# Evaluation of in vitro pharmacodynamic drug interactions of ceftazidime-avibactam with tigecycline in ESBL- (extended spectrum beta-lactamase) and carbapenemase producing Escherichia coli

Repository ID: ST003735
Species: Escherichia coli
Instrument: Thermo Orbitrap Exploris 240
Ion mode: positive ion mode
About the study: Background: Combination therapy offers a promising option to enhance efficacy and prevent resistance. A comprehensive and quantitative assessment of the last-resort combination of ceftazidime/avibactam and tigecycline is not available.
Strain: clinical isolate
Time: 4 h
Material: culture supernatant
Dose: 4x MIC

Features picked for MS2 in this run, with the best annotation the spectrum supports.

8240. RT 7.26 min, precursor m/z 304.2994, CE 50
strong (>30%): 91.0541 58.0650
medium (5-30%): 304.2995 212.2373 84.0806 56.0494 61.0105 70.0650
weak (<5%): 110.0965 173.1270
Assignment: Ion formula C21H38N+; adduct and structure open. Confidence 1.00.

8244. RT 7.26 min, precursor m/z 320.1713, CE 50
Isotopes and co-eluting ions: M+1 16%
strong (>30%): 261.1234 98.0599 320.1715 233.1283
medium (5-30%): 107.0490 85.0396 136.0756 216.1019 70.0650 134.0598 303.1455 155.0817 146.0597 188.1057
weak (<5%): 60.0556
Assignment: Ion C15H22N5O3+, likely [M+H]+ of C15H21N5O3; structure open. Confidence 0.99.
Ranked candidates for C15H21N5O3 [M+H]+: N=C(N)NCCCC1NC(=O)C(Cc2ccc(O)cc2)NC1=O 0.50; not listed 0.50

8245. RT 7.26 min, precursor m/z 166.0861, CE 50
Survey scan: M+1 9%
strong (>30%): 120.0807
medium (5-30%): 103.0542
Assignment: Phenylalanine, C9H11NO2, [M+H]+, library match (level 2). SMILES O=C(O)C(N)Cc1ccccc1. Compound class: Carboxylic acids and derivatives.

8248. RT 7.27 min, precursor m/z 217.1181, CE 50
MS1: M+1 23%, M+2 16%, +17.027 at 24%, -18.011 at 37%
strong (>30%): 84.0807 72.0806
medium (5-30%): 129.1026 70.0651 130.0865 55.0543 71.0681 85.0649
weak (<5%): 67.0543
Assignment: Ion C9H17N2O4+, likely [M+H]+ of C9H16N2O4; structure open. Likely class: Carboxylic acids and derivatives. Confidence 0.96.
Ranked candidates for C9H16N2O4 [M+H]+: 2,5-Bis(acetylamino)pentanoic acid, CC(=O)NCCCC(NC(C)=O)C(=O)O 0.05; 6-acetamido-2-formamidohexanoic acid, CC(=O)NCCCCC(NC=O)C(=O)O 0.04; 6-amino-2-(2-oxopropanoylamino)hexanoic acid, CC(=O)C(=O)NC(CCCCN)C(=O)O (in silico) 0.03; 2-acetamido-6-formamidohexanoic acid, CC(=O)NC(CCCCNC=O)C(=O)O (in silico) 0.03; not listed 0.85

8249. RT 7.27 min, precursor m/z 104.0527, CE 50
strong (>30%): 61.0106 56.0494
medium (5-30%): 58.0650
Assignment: Ion formula C4H10NS+; adduct and structure open. May be an in-source fragment. Confidence 1.00.

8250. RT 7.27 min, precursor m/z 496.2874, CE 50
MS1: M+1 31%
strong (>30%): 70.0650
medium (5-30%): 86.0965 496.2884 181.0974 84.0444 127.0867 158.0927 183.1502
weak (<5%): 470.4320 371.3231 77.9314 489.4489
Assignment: Ion C22H38N7O6+, likely [M+H]+ of C22H37N7O6; structure open. Confidence 0.95.
Ranked candidates for C22H37N7O6 [M+H]+: CC(C)CC(NC(=O)C1CCCN1C(=O)C1CCC(=O)N1)C(=O)NC(CCCNC(=N)N)C(=O)O (in silico) 0.12; CCC(C)C(NC(=O)C1CCCN1C(=O)C1CCC(=O)N1)C(=O)NC(CCCNC(=N)N)C(=O)O (in silico) 0.03; not listed 0.85

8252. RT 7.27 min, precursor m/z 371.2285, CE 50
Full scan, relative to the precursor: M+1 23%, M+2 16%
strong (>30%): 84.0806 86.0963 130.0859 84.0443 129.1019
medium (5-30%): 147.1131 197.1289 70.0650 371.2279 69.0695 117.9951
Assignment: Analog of PyroGlu-Pro-Lys (NCCCCC(NC(=O)C1CCCN1C(=O)C1CCC(=O)N1)C(=O)O); mass difference +16.0313, +CH4. Likely C17H30N4O5, observed as [M+H]+. Treat the relationship as a lead only.

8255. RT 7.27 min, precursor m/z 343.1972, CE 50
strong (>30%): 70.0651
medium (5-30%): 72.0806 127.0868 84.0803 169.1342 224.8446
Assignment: Ion C15H27N4O5+, likely [M+H]+ of C15H26N4O5; structure open. Likely class: Polypeptides. Confidence 0.98.
